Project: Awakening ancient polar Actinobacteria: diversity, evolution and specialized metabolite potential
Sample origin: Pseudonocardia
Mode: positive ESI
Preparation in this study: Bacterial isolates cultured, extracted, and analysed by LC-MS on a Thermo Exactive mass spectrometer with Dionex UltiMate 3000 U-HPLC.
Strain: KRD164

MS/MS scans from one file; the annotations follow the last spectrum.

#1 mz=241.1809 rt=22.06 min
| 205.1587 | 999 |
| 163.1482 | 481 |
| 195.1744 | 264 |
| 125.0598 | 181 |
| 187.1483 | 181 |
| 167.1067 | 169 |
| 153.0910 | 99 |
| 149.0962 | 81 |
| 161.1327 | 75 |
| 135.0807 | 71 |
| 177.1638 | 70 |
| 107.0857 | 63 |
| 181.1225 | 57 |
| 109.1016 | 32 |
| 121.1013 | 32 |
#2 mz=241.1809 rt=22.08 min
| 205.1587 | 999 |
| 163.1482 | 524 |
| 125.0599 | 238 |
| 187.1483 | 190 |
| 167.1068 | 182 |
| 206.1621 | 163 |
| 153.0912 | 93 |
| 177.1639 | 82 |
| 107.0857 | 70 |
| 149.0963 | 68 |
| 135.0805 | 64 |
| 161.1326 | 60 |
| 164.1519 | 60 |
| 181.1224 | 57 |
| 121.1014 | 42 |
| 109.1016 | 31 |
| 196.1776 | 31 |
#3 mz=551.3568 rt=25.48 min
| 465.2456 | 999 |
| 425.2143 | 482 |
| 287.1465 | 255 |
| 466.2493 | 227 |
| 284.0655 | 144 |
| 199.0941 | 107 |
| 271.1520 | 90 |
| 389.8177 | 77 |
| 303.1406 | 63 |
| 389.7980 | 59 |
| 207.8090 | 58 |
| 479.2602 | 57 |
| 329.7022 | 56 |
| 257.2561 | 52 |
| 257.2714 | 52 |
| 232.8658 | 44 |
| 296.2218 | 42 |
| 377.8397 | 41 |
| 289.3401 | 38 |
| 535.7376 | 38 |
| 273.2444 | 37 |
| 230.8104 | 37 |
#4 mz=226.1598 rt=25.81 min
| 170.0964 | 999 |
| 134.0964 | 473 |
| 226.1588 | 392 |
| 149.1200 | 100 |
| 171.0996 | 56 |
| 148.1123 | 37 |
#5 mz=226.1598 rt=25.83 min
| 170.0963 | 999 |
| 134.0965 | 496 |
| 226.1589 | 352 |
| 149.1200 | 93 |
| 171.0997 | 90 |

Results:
1 (241.1809): Ion formula C14H25O3+; adduct and structure open.
Peak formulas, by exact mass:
107.0857: C8H11+ loss of C6H14O3
125.0598: C7H9O2+ loss of C7H16O
153.0910: C9H13O2+ loss of C5H12O
161.1327: C12H17+ loss of C2H8O3
163.1482: C12H19+ loss of C2H6O3
167.1067: C10H15O2+ loss of C4H10O
177.1638: C13H21+ loss of CH2O2 + H2O
181.1225: C11H17O2+ loss of C3H8O
187.1483: C14H19+ loss of 3 H2O
195.1744: C13H23O+ loss of CH2O2
205.1587: C14H21O+ loss of 2 H2O
2 (241.1809): Likely formula C14H24O3 ([M+H]+, ion C14H25O3+).
Peak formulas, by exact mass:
107.0857: C8H11+ loss of C6H14O3
121.1014: C9H13+ loss of C5H12O3
125.0599: C7H9O2+ loss of C7H16O
153.0912: C9H13O2+ loss of C5H12O
161.1326: C12H17+ loss of C2H8O3
163.1482: C12H19+ loss of C2H6O3
167.1068: C10H15O2+ loss of C4H10O
177.1639: C13H21+ loss of CH2O2 + H2O
181.1224: C11H17O2+ loss of C3H8O
187.1483: C14H19+ loss of 3 H2O
205.1587: C14H21O+ loss of 2 H2O
Candidates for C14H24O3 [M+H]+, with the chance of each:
4-octyl-3a,4,6,6a-tetrahydro-3H-furo[2,3-c]furan-2-one, CCCCCCCCC1OCC2OC(=O)CC12 (0.05)
3-oxo-2-pentyl-cyclopentanebutanoic acid, CCCCCC1C(=O)CCC1CCCC(=O)O (0.04)
4-hydroxy-6-[(E)-non-1-enyl]oxan-2-one, CCCCCCCC=CC1CC(O)CC(=O)O1 (0.03)
not listed (0.88)
3 (551.3568): Likely formula C29H52O8 ([M+Na]+, ion C29H52NaO8+). Likely class: Benzene and substituted derivatives. Estimated probability 0.95.
Peak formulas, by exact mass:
199.0941: C8H16NaO4+
271.1520: C12H24NaO5+
287.1465: C12H24NaO6+
425.2143: C20H34NaO8+ loss of C9H18
465.2456: C23H38NaO8+ loss of C6H14
Candidates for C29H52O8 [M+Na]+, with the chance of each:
CCCCCCC(C)(C)c1ccc(OCCOCCOCCOCCOCCOCCOCCO)cc1 (0.30)
CCC(C)(C)CC(C)(C)c1ccc(OCCOCCOCCOCCOCCOCCOCCO)cc1 (in silico) (0.06)
not listed (0.64)
4 (226.1598): Ion formula C16H20N+; adduct and structure open. Likely class: Benzene and substituted derivatives. Estimated probability 1.00.
Peak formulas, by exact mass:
134.0964: C9H12N+ loss of C7H8
149.1200: C10H15N+•
170.0964: C12H12N+ loss of C4H8
226.1588: precursor
5 (226.1598): Ion formula C16H20N+; adduct and structure open. Likely class: Benzene and substituted derivatives. Estimated probability 1.00.
Peak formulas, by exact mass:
134.0965: C9H12N+ loss of C7H8
170.0963: C12H12N+ loss of C4H8
226.1589: precursor
